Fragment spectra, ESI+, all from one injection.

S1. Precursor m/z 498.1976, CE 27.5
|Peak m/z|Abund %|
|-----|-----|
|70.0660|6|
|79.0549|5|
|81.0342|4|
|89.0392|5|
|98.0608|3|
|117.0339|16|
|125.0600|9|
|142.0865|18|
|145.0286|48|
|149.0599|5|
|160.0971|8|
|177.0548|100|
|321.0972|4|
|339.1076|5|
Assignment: Ion formula C23H32NO11+; adduct and structure open. Likely class: Cinnamic acids and derivatives. Confidence 0.95.
Annotated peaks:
- 339.1076 C16H19O8+
- 321.0972 C16H17O7+
- 177.0548 C10H9O3+
- 160.0971 C7H14NO3+
- 149.0599 C9H9O2+
- 145.0286 C9H5O2+
- 142.0865 C7H12NO2+
- 125.0600 C7H9O2+
- 117.0339 C8H5O+
- 89.0392 C7H5+
- 79.0549 C6H7+
- 70.0660 C4H8N+

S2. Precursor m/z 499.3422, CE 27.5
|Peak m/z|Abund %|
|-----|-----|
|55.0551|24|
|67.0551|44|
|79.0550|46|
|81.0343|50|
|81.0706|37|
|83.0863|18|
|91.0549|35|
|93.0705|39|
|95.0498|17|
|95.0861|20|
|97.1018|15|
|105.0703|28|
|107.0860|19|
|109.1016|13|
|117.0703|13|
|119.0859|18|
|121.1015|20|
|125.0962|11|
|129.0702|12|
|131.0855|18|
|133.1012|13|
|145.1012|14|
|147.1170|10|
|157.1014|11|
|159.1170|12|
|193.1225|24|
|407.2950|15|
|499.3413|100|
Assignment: Ion formula C31H47O5+; adduct and structure open. Likely class: Steroids and steroid derivatives. Confidence 0.99.
Annotated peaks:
- 499.3413 C31H47O5+ precursor
- 407.2950 C28H39O2+ (loss of C3H8O3)
- 193.1225 C12H17O2+
- 159.1170 C12H15+
- 157.1014 C12H13+
- 147.1170 C11H15+
- 145.1012 C11H13+
- 133.1012 C10H13+
- 131.0855 C10H11+
- 129.0702 C10H9+
- 125.0962 C8H13O+
- 121.1015 C9H13+
- 119.0859 C9H11+
- 117.0703 C9H9+
- 109.1016 C8H13+
- 107.0860 C8H11+
- 105.0703 C8H9+
- 97.1018 C7H13+
- 95.0861 C7H11+
- 95.0498 C6H7O+
- 93.0705 C7H9+
- 91.0549 C7H7+
- 83.0863 C6H11+
- 81.0706 C6H9+
- 81.0343 C5H5O+
- 79.0550 C6H7+
- 67.0551 C5H7+
- 55.0551 C4H7+

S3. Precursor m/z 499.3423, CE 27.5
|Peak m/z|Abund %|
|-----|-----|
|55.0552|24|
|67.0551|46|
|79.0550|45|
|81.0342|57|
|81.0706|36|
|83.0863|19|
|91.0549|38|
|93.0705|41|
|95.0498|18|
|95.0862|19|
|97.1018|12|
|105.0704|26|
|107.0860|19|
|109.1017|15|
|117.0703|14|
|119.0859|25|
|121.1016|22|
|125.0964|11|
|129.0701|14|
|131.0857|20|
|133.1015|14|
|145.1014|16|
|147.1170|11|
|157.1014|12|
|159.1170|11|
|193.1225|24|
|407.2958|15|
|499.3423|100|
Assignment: Ion formula C31H47O5+; adduct and structure open. Likely class: Steroids and steroid derivatives. Confidence 0.99.
Annotated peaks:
- 499.3423 C31H47O5+ precursor
- 407.2958 C28H39O2+ (loss of C3H8O3)
- 193.1225 C12H17O2+
- 159.1170 C12H15+
- 157.1014 C12H13+
- 147.1170 C11H15+
- 145.1014 C11H13+
- 133.1015 C10H13+
- 131.0857 C10H11+
- 129.0701 C10H9+
- 125.0964 C8H13O+
- 121.1016 C9H13+
- 119.0859 C9H11+
- 117.0703 C9H9+
- 109.1017 C8H13+
- 107.0860 C8H11+
- 105.0704 C8H9+
- 97.1018 C7H13+
- 95.0862 C7H11+
- 95.0498 C6H7O+
- 93.0705 C7H9+
- 91.0549 C7H7+
- 83.0863 C6H11+
- 81.0706 C6H9+
- 81.0342 C5H5O+
- 79.0550 C6H7+
- 67.0551 C5H7+
- 55.0552 C4H7+

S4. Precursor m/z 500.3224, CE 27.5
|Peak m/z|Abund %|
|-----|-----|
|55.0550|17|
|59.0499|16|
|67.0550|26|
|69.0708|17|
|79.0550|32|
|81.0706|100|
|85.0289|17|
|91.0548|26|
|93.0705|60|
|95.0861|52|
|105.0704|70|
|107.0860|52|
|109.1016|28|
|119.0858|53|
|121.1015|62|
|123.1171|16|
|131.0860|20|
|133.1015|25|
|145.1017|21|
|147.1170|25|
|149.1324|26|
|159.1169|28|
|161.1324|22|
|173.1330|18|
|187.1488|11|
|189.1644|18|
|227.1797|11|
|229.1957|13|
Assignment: Likely formula C26H42O8 ([M+NH4]+, ion C26H46NO8+). Confidence 0.93.
Annotated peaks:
- 229.1957 C17H25+
- 227.1797 C17H23+
- 189.1644 C14H21+
- 187.1488 C14H19+
- 173.1330 C13H17+
- 161.1324 C12H17+
- 159.1169 C12H15+
- 149.1324 C11H17+
- 147.1170 C11H15+
- 145.1017 C11H13+
- 133.1015 C10H13+
- 131.0860 C10H11+
- 123.1171 C9H15+
- 121.1015 C9H13+
- 119.0858 C9H11+
- 109.1016 C8H13+
- 107.0860 C8H11+
- 105.0704 C8H9+
- 95.0861 C7H11+
- 93.0705 C7H9+
- 91.0548 C7H7+
- 85.0289 C4H5O2+
- 81.0706 C6H9+
- 79.0550 C6H7+
- 69.0708 C5H9+
- 67.0550 C5H7+
- 59.0499 C3H7O+
- 55.0550 C4H7+

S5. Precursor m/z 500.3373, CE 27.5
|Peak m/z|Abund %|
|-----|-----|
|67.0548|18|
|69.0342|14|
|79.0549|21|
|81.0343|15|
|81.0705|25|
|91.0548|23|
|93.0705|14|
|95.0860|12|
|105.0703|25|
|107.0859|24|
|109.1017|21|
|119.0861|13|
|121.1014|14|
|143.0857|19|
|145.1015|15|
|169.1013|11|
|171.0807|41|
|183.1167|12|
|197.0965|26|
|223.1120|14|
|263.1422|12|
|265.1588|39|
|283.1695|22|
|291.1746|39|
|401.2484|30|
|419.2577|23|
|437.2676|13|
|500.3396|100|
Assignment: Tentative composition C30H46NO5+. Confidence 0.60.
Annotated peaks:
- 500.3396 C30H46NO5+ precursor
- 401.2484 C28H33O2+ (loss of C2H13NO3)
- 283.1695 C19H23O2+
- 265.1588 C19H21O+
- 223.1120 C16H15O+
- 197.0965 C14H13O+
- 183.1167 C14H15+
- 171.0807 C12H11O+
- 169.1013 C13H13+
- 145.1015 C11H13+
- 143.0857 C11H11+
- 121.1014 C9H13+
- 119.0861 C9H11+
- 109.1017 C8H13+
- 107.0859 C8H11+
- 105.0703 C8H9+
- 95.0860 C7H11+
- 93.0705 C7H9+
- 91.0548 C7H7+
- 81.0705 C6H9+
- 81.0343 C5H5O+
- 79.0549 C6H7+
- 69.0342 C4H5O+
- 67.0548 C5H7+

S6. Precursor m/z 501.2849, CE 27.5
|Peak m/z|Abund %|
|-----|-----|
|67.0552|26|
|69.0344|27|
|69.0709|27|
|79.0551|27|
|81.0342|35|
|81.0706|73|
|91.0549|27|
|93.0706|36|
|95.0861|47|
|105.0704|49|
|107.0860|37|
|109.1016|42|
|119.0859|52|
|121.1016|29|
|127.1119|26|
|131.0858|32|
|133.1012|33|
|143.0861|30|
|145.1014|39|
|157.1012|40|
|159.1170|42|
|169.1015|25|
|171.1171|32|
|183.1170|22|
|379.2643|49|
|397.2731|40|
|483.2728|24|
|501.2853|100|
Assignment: Ion formula C29H41O7+; adduct and structure open. Confidence 0.98.
Annotated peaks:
- 501.2853 C29H41O7+ precursor
- 379.2643 C26H35O2+
- 183.1170 C14H15+
- 171.1171 C13H15+
- 169.1015 C13H13+
- 159.1170 C12H15+
- 157.1012 C12H13+
- 145.1014 C11H13+
- 143.0861 C11H11+
- 133.1012 C10H13+
- 131.0858 C10H11+
- 127.1119 C8H15O+
- 121.1016 C9H13+
- 119.0859 C9H11+
- 109.1016 C8H13+
- 107.0860 C8H11+
- 105.0704 C8H9+
- 95.0861 C7H11+
- 93.0706 C7H9+
- 91.0549 C7H7+
- 81.0706 C6H9+
- 81.0342 C5H5O+
- 79.0551 C6H7+
- 69.0709 C5H9+
- 69.0344 C4H5O+
- 67.0552 C5H7+

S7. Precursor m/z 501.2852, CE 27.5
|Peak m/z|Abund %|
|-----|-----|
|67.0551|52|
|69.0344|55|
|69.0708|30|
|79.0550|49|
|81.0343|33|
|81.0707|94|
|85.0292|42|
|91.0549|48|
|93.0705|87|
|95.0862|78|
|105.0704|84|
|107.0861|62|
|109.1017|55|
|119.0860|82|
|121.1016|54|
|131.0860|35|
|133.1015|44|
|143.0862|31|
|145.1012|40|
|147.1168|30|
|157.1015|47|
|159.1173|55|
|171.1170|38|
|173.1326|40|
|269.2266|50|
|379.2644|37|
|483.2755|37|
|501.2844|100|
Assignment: Ion formula C29H41O7+; adduct and structure open. Confidence 0.98.
Annotated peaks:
- 501.2844 C29H41O7+ precursor
- 483.2755 C29H39O6+ (loss of H2O)
- 379.2644 C26H35O2+
- 269.2266 C20H29+
- 173.1326 C13H17+
- 171.1170 C13H15+
- 159.1173 C12H15+
- 157.1015 C12H13+
- 147.1168 C11H15+
- 145.1012 C11H13+
- 143.0862 C11H11+
- 133.1015 C10H13+
- 131.0860 C10H11+
- 121.1016 C9H13+
- 119.0860 C9H11+
- 109.1017 C8H13+
- 107.0861 C8H11+
- 105.0704 C8H9+
- 95.0862 C7H11+
- 93.0705 C7H9+
- 91.0549 C7H7+
- 85.0292 C4H5O2+
- 81.0707 C6H9+
- 81.0343 C5H5O+
- 79.0550 C6H7+
- 69.0708 C5H9+
- 69.0344 C4H5O+
- 67.0551 C5H7+

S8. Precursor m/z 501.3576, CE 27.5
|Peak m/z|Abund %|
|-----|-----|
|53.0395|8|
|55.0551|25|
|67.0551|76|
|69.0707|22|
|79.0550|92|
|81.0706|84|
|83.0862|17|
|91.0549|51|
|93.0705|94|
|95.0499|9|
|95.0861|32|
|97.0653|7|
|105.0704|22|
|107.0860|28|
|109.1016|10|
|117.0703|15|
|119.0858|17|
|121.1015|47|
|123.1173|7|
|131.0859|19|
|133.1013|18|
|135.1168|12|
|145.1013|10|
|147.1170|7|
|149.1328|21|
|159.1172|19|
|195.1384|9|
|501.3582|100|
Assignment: Ion formula C31H49O5+; adduct and structure open. Confidence 0.91.
Annotated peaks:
- 501.3582 C31H49O5+ precursor
- 195.1384 C12H19O2+
- 159.1172 C12H15+
- 149.1328 C11H17+
- 147.1170 C11H15+
- 145.1013 C11H13+
- 135.1168 C10H15+
- 133.1013 C10H13+
- 131.0859 C10H11+
- 123.1173 C9H15+
- 121.1015 C9H13+
- 119.0858 C9H11+
- 117.0703 C9H9+
- 109.1016 C8H13+
- 107.0860 C8H11+
- 105.0704 C8H9+
- 97.0653 C6H9O+
- 95.0861 C7H11+
- 95.0499 C6H7O+
- 93.0705 C7H9+
- 91.0549 C7H7+
- 83.0862 C6H11+
- 81.0706 C6H9+
- 79.0550 C6H7+
- 69.0707 C5H9+
- 67.0551 C5H7+
- 55.0551 C4H7+
- 53.0395 C4H5+

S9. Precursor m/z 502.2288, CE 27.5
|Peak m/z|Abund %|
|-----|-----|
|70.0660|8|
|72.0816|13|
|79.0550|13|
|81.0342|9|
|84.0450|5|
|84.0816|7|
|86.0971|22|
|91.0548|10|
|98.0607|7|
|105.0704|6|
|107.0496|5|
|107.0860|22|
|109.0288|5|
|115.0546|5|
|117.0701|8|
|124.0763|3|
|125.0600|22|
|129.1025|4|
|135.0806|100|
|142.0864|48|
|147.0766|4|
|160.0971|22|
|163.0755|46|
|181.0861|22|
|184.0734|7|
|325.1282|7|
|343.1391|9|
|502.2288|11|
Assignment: Tentative composition C23H36NO11+. Confidence 0.66.
Annotated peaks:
- 502.2288 C23H36NO11+ precursor
- 343.1391 C16H23O8+
- 325.1282 C16H21O7+
- 181.0861 C10H13O3+
- 163.0755 C10H11O2+
- 160.0971 C7H14NO3+
- 142.0864 C7H12NO2+
- 135.0806 C9H11O+
- 125.0600 C7H9O2+
- 117.0701 C9H9+
- 115.0546 C9H7+
- 109.0288 C6H5O2+
- 107.0860 C8H11+
- 107.0496 C7H7O+
- 105.0704 C8H9+
- 98.0607 C5H8NO+
- 91.0548 C7H7+
- 86.0971 C5H12N+
- 84.0816 C5H10N+
- 84.0450 C4H6NO+
- 81.0342 C5H5O+
- 79.0550 C6H7+
- 72.0816 C4H10N+
- 70.0660 C4H8N+

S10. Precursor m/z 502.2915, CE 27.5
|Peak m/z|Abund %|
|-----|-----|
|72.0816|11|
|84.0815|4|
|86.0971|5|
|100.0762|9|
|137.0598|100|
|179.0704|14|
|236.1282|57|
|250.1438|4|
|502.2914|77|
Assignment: Ion formula C27H40N3O6+; adduct and structure open. Likely class: Phenols. Confidence 1.00.
Annotated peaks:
- 502.2914 C27H40N3O6+ precursor
- 250.1438 C14H20NO3+
- 236.1282 C13H18NO3+
- 179.0704 C10H11O3+
- 137.0598 C8H9O2+
- 100.0762 C5H10NO+
- 86.0971 C5H12N+
- 84.0815 C5H10N+
- 72.0816 C4H10N+

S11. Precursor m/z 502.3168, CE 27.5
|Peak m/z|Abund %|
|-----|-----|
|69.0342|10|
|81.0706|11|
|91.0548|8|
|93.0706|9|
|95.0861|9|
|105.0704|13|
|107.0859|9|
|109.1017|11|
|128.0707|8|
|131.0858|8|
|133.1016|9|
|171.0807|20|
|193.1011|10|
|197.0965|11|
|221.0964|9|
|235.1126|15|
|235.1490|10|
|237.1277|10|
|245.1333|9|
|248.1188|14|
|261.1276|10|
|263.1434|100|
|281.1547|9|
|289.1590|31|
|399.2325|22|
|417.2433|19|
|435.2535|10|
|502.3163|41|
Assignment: Tentative composition C29H44NO6+. Confidence 0.59.
Annotated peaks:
- 502.3163 C29H44NO6+ precursor
- 435.2535 C28H35O4+ (loss of CH9NO2)
- 417.2433 C28H33O3+ (loss of CH11NO3)
- 399.2325 C28H31O2+
- 281.1547 C19H21O2+
- 263.1434 C19H19O+
- 261.1276 C19H17O+
- 245.1333 C19H17+
- 237.1277 C17H17O+
- 235.1490 C18H19+
- 235.1126 C17H15O+
- 221.0964 C16H13O+
- 197.0965 C14H13O+
- 193.1011 C15H13+
- 171.0807 C12H11O+
- 133.1016 C10H13+
- 131.0858 C10H11+
- 128.0707 C6H10NO2+
- 109.1017 C8H13+
- 107.0859 C8H11+
- 105.0704 C8H9+
- 95.0861 C7H11+
- 93.0706 C7H9+
- 91.0548 C7H7+
- 81.0706 C6H9+
- 69.0342 C4H5O+

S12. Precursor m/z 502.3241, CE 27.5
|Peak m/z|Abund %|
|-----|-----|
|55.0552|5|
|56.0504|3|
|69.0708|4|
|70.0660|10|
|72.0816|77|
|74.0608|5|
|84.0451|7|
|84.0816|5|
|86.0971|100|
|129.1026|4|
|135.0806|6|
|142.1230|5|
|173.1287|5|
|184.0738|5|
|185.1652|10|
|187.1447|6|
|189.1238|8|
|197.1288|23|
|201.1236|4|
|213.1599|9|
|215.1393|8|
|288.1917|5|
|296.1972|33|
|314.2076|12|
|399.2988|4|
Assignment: Likely formula C23H43N5O7 ([M+H]+, ion C23H44N5O7+). Confidence 0.93.
Annotated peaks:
- 399.2988 C20H39N4O4+
- 314.2076 C15H28N3O4+
- 296.1972 C15H26N3O3+
- 288.1917 C13H26N3O4+
- 215.1393 C10H19N2O3+
- 213.1599 C11H21N2O2+
- 201.1236 C9H17N2O3+
- 197.1288 C10H17N2O2+
- 189.1238 C8H17N2O3+
- 187.1447 C9H19N2O2+
- 185.1652 C10H21N2O+
- 173.1287 C8H17N2O2+
- 142.1230 C8H16NO+
- 135.0806 C9H11O+
- 129.1026 C6H13N2O+
- 86.0971 C5H12N+
- 84.0816 C5H10N+
- 84.0451 C4H6NO+
- 74.0608 C3H8NO+
- 72.0816 C4H10N+
- 70.0660 C4H8N+
- 55.0552 C4H7+

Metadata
Organism listed for the study: Lycium chinense
Acquired on: Q Exactive
Study: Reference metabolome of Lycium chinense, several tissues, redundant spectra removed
